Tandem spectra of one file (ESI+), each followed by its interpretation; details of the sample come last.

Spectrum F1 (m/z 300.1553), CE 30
69.0705  4
84.0449  20 <C4H6NO+>
86.0969  100 <C5H12N+>
113.0712  4
129.0658  4 <C5H9N2O2+ loss of C8H13NO3>
132.1018  34 <C6H14NO2+ loss of C7H8N2O3>
141.0657  7 <C6H9N2O2+ loss of C7H13NO3>
143.1178  9 <C7H15N2O+ loss of C6H7NO4>
169.0605  9 <C7H9N2O3+ loss of C6H13NO2>
189.1231  10 <C8H17N2O3+ loss of C5H5NO2>
197.1283  22 <C10H17N2O2+ loss of C3H5NO3>
225.1229  7 <C11H17N2O3+ loss of C2H5NO2>
254.1496  10 <C12H20N3O3+ loss of CH2O2>
Result: Ion formula C13H22N3O5+; adduct and structure open. Confidence 1.00.

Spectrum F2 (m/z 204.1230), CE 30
60.0814  15 <C3H10N+ loss of C6H8O4>
85.0289  100 <C4H5O2+ loss of C5H13NO2>
144.1018  4
145.0493  14 <C6H9O4+ loss of C3H9N>
204.1228  37 <C9H18NO4+ (precursor)>
Result: Ion formula C9H18NO4+; adduct and structure open. Confidence 1.00.

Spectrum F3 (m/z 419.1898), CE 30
209.0529  5 <C7H10N2NaO4+>
306.1054  52 <C12H17N3NaO5+ loss of C6H11NO>
322.1365  2
419.1894  100 <C18H28N4NaO6+ (precursor)>
Result: C18H28N4NaO6+; most likely C18H28N4O6 as [M+Na]+. No structure assigned. Confidence 0.95.
Ranked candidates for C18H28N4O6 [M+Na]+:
  CCC(C)C(NC(=O)C1CCCN1C(=O)CNC(=O)C1CCC(=O)N1)C(=O)O (in silico) (0.10)
  CC(C)CC(NC(=O)C1CCCN1C(=O)CNC(=O)C1CCC(=O)N1)C(=O)O (in silico) (0.04)
  something else (0.86)

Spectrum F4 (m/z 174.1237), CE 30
57.0454  4 <C2H5N2+ loss of C5H11NO2>
71.0609  13 <C3H7N2+ loss of C4H9NO2>
86.0605  5 <C4H8NO+ loss of C3H8N2O>
87.0445  21 <C4H7O2+ loss of C3H9N3>
88.0874  3 <C3H10N3+ loss of C4H6O2>
104.0709  9 <C4H10NO2+ loss of C3H6N2>
125.0708  1 <C6H9N2O+ loss of CH7NO>
132.0807  1
143.0812  2 <C6H11N2O2+ loss of CH5N>
156.1130  1 <C7H14N3O+ loss of H2O>
174.1234  100 <C7H16N3O2+ (precursor)>
Result: C7H16N3O2+; most likely C7H15N3O2 as [M+H]+. No structure assigned. Confidence 0.92.
Ranked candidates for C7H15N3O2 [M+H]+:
  4-[[amino(dimethylamino)methylidene]amino]butanoic acid, CN(C)C(N)=NCCCC(=O)O (0.13)
  something else (0.87)

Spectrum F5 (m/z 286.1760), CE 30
56.0502  26 <C3H6N+>
69.0705  9 <C5H9+>
70.0658  9 <C4H8N+>
84.0449  20 <C4H6NO+>
85.0402  10 <C3H5N2O+>
86.0969  50 <C5H12N+>
97.0652  6 <C6H9O+ loss of C7H15N3O3>
110.0603  6 <C6H8NO+ loss of C7H16N2O3>
112.1123  100 <C7H14N+ loss of C6H10N2O4>
113.0348  6 <C4H5N2O2+ loss of C9H19NO2>
113.1076  8 <C6H13N2+ loss of C7H11NO4>
127.0866  9 <C6H11N2O+ loss of C7H13NO3>
130.0499  16 <C5H8NO3+ loss of C8H16N2O>
141.1021  50 <C7H13N2O+ loss of C6H11NO3>
156.0654  45 <C7H10NO3+ loss of C6H14N2O>
157.1334  14 <C8H17N2O+ loss of C5H7NO3>
169.0970  25 <C8H13N2O2+ loss of C5H11NO2>
173.0919  53 <C7H13N2O3+ loss of C6H11NO>
211.1075  95 <C10H15N2O3+ loss of C3H9NO>
213.0868  12 <C9H13N2O4+ loss of C4H11N>
269.1491  27 <C13H21N2O4+ loss of NH3>
286.1758  75 <C13H24N3O4+ (precursor)>
Result: Ion formula C13H24N3O4+; adduct and structure open. Confidence 0.96.

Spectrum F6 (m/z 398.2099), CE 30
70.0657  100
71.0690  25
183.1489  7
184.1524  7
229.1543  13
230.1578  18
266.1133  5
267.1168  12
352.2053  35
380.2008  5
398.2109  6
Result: Unknown.

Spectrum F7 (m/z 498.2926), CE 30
56.0501  5 <C3H6N+>
70.0657  91 <C4H8N+>
72.0814  11 <C4H10N+>
98.0967  11 <C6H12N+>
112.1121  7 <C7H14N+>
113.0709  4
141.1383  5 <C8H17N2+>
153.1021  31 <C8H13N2O+>
169.1333  93 <C9H17N2O+>
181.0970  13 <C9H13N2O2+>
197.1282  100 <C10H17N2O2+>
244.1294  4
252.1703  8 <C13H22N3O2+>
280.1652  7 <C14H22N3O3+>
294.1808  16 <C15H24N3O3+>
302.1705  25 <C13H24N3O5+ loss of C10H16N2O2>
353.2077  3
365.2539  37 <C18H37O7+ loss of C5H3N5>
385.2079  6 <C17H29N4O6+ loss of C6H11NO>
393.2489  30 <C20H33N4O4+ loss of C3H7NO3>
498.2922  26 <C23H40N5O7+ (precursor)>
Result: C23H40N5O7+; most likely C23H39N5O7 as [M+H]+. No structure assigned. Confidence 0.97.

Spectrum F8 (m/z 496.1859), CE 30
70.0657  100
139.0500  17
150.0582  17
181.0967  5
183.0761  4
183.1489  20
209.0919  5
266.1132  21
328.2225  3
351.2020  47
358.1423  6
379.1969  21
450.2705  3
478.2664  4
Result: No annotation.

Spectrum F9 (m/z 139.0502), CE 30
93.0451  18 <C5H5N2+ loss of CH2O2>
95.0607  21 <C5H7N2+ loss of CO2>
121.0397  100 <C6H5N2O+ loss of H2O>
139.0500  93 <C6H7N2O2+ (precursor)>
Result: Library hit: Urocanic acid; C6H6N2O2; [M+H]+; O=C(O)C=Cc1cnc[nH]1. Possibly an in-source product of F8.

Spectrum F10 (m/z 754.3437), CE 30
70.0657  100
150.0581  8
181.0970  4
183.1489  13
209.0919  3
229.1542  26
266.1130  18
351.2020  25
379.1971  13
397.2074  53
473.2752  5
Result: Unknown.

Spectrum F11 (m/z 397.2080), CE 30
70.0657  100 <C4H8N+>
183.1489  12 <C10H19N2O+>
229.1542  24 <C11H21N2O3+ loss of C7H8N2O3>
266.1131  17 <C12H16N3O4+ loss of C6H13NO2>
351.2018  37
379.1970  5 <C18H27N4O5+ loss of H2O>
397.2073  6 <C18H29N4O6+ (precursor)>
Result: C18H29N4O6+; most likely C18H28N4O6 as [M+H]+. No structure assigned. Confidence 0.91.
Ranked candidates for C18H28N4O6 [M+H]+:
  CCC(C)C(NC(=O)C1CCCN1C(=O)CNC(=O)C1CCC(=O)N1)C(=O)O (in silico) (0.11)
  CC(C)CC(NC(=O)C1CCCN1C(=O)CNC(=O)C1CCC(=O)N1)C(=O)O (in silico) (0.03)
  something else (0.86)

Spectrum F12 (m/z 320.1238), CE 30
84.0449  97 <C4H6NO+>
88.0398  12 <C3H6NO2+>
94.0656  73 <C6H8N+>
99.0078  5 <C4H3O3+>
120.0446  10 <C7H6NO+>
129.0658  36 <C5H9N2O2+ loss of C10H9NO3>
136.0754  6 <C8H10NO+ loss of C7H8N2O4>
139.0500  10 <C6H7N2O2+ loss of C9H11NO3>
146.0599  100 <C9H8NO+ loss of C6H10N2O4>
150.0550  9 <C8H8NO2+ loss of C7H10N2O3>
163.0863  6 <C9H11N2O+ loss of C6H7NO4>
174.0548  68 <C10H8NO2+ loss of C5H10N2O3>
181.0606  24 <C8H9N2O3+ loss of C7H9NO2>
182.0446  11 <C8H8NO4+ loss of C7H10N2O>
191.0812  7 <C10H11N2O2+ loss of C5H7NO3>
192.0653  29 <C10H10NO3+ loss of C5H8N2O2>
199.0713  11 <C8H11N2O4+ loss of C7H7NO>
209.0555  15 <C9H9N2O4+ loss of C6H9NO>
209.0916  11 <C10H13N2O3+ loss of C5H5NO2>
227.0659  42 <C9H11N2O5+ loss of C6H7N>
302.1130  37 <C15H16N3O4+ loss of H2O>
320.1238  56 <C15H18N3O5+ (precursor)>
Result: C15H18N3O5+; most likely C15H17N3O5 as [M+H]+. No structure assigned. Confidence 0.75.
